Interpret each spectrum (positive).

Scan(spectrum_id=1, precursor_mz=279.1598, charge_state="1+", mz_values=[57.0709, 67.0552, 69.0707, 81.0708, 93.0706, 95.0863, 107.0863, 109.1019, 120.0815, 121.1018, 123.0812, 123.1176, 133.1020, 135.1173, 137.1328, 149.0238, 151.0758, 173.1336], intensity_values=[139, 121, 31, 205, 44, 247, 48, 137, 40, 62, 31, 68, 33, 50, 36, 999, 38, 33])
Tentative: Dibutyl phthalate (C16H22O4, [M+H]+), CCCCOC(=O)c1ccccc1C(=O)OCCCC, or a close isomer. RT = 964 s.
Peak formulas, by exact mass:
m/z 67.0552 C5H7+
m/z 69.0707 C5H9+
m/z 81.0708 C6H9+ (loss of C10H14O4)
m/z 93.0706 C7H9+ (loss of C9H14O4)
m/z 95.0863 C7H11+ (loss of C9H12O4)
m/z 109.1019 C8H13+ (loss of C8H10O4)
m/z 121.1018 C9H13+ (loss of C7H10O4)
m/z 123.0812 C8H11O+ (loss of C8H12O3)
m/z 123.1176 C9H15+ (loss of C7H8O4)
m/z 133.1020 C10H13+ (loss of C6H10O4)
m/z 135.1173 C10H15+ (loss of C6H8O4)
m/z 137.1328 C10H17+ (loss of C6H6O4)
m/z 149.0238 C8H5O3+ (loss of C8H18O)

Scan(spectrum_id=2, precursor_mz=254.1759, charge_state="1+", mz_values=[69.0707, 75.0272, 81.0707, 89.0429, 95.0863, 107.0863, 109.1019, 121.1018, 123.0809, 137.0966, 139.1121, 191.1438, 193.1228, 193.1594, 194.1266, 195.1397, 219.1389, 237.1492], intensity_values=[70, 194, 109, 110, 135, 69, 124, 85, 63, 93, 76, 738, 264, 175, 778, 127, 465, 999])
C14H24NO3+; most likely C14H20O3 as [M+NH4]+. No structure assigned. RT = 970 s.
Peak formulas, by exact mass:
m/z 69.0707 C5H9+ (loss of C9H15NO3)
m/z 81.0707 C6H9+ (loss of C8H15NO3)
m/z 95.0863 C7H11+ (loss of C7H13NO3)
m/z 107.0863 C8H11+ (loss of C6H13NO3)
m/z 109.1019 C8H13+ (loss of C6H11NO3)
m/z 121.1018 C9H13+ (loss of C5H11NO3)
m/z 123.0809 C8H11O+ (loss of C6H13NO2)
m/z 137.0966 C9H13O+ (loss of C5H11NO2)
m/z 139.1121 C9H15O+ (loss of C5H9NO2)
m/z 191.1438 C13H19O+ (loss of CH5NO2)
m/z 193.1228 C12H17O2+ (loss of C2H7NO)
m/z 193.1594 C13H21O+ (loss of CH3NO2)
m/z 195.1397 C12H19O2+ (loss of C2H5NO)
m/z 219.1389 C14H19O2+ (loss of H2O + NH3)
m/z 237.1492 C14H21O3+ (loss of NH3)

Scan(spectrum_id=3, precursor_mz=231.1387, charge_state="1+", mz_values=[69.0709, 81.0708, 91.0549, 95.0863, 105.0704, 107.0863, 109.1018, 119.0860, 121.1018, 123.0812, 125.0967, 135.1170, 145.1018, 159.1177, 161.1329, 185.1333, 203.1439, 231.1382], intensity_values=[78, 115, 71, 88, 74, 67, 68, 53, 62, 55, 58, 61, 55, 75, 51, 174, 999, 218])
Ion formula C15H19O2+; adduct and structure open. RT = 969 s.
Peak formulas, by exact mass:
m/z 69.0709 C5H9+ (loss of C10H10O2)
m/z 81.0708 C6H9+ (loss of C9H10O2)
m/z 91.0549 C7H7+ (loss of C8H12O2)
m/z 95.0863 C7H11+ (loss of C8H8O2)
m/z 105.0704 C8H9+ (loss of C7H10O2)
m/z 107.0863 C8H11+ (loss of C7H8O2)
m/z 109.1018 C8H13+ (loss of C7H6O2)
m/z 119.0860 C9H11+ (loss of C6H8O2)
m/z 121.1018 C9H13+ (loss of C6H6O2)
m/z 123.0812 C8H11O+ (loss of C7H8O)
m/z 125.0967 C8H13O+ (loss of C7H6O)
m/z 135.1170 C10H15+ (loss of C5H4O2)
m/z 145.1018 C11H13+ (loss of C4H6O2)
m/z 159.1177 C12H15+ (loss of C3H4O2)
m/z 161.1329 C12H17+ (loss of C3H2O2)
m/z 185.1333 C14H17+ (loss of CH2O2)
m/z 203.1439 C14H19O+ (loss of CO)
m/z 231.1382 C15H19O2+ precursor

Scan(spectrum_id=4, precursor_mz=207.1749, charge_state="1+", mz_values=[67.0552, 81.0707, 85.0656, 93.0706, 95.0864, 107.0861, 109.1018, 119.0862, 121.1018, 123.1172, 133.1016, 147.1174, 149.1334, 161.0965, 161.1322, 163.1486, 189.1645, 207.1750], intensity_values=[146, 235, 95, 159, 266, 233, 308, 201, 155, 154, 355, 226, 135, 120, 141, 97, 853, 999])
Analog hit: b-Caryophyllene oxide | C=C1CCC2OC2(C)CCC2C1CC2(C)C | [M+H]+ | delta -14.0157 | -CH2. Likely C14H22O, observed as [M+H]+. Reads as one CH2 fewer (demethylated form or lower homolog). The link is tentative. RT = 966 s.
Peak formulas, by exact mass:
m/z 67.0552 C5H7+ (loss of C9H16O)
m/z 81.0707 C6H9+ (loss of C8H14O)
m/z 85.0656 C5H9O+ (loss of C9H14)
m/z 93.0706 C7H9+ (loss of C7H14O)
m/z 95.0864 C7H11+ (loss of C7H12O)
m/z 107.0861 C8H11+ (loss of C6H12O)
m/z 109.1018 C8H13+ (loss of C6H10O)
m/z 119.0862 C9H11+ (loss of C5H12O)
m/z 121.1018 C9H13+ (loss of C5H10O)
m/z 123.1172 C9H15+ (loss of C5H8O)
m/z 133.1016 C10H13+ (loss of C4H10O)
m/z 147.1174 C11H15+ (loss of C3H8O)
m/z 149.1334 C11H17+ (loss of C3H6O)
m/z 163.1486 C12H19+ (loss of C2H4O)
m/z 189.1645 C14H21+ (loss of H2O)
m/z 207.1750 C14H23O+ precursor

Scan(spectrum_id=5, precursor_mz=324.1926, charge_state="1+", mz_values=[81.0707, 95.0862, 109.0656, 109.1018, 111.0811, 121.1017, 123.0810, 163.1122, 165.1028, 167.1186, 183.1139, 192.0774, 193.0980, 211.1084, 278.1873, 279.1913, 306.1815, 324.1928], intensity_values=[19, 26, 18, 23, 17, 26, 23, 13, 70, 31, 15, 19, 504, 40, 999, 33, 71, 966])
C16H26N3O4+; most likely C16H25N3O4 as [M+H]+. No structure assigned. Class: Carboxylic acids and derivatives. RT = 972 s.
Peak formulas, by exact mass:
m/z 165.1028 C9H13N2O+ (loss of C7H13NO3)
m/z 193.0980 C10H13N2O2+ (loss of C6H13NO2)
m/z 211.1084 C10H15N2O3+ (loss of C6H11NO)
m/z 278.1873 C15H24N3O2+ (loss of CH2O2)
m/z 306.1815 C16H24N3O3+ (loss of H2O)
m/z 324.1928 C16H26N3O4+ precursor

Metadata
Organism: Mus musculus
Instrument: Q-Exactive
Study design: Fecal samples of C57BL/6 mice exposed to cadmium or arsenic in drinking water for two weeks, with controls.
Method: nanoLC Q-Exactive positive DDA
Strain: C57BL/6
Material: feces
Time: 2 weeks exposure
Medium: drinking water
Project: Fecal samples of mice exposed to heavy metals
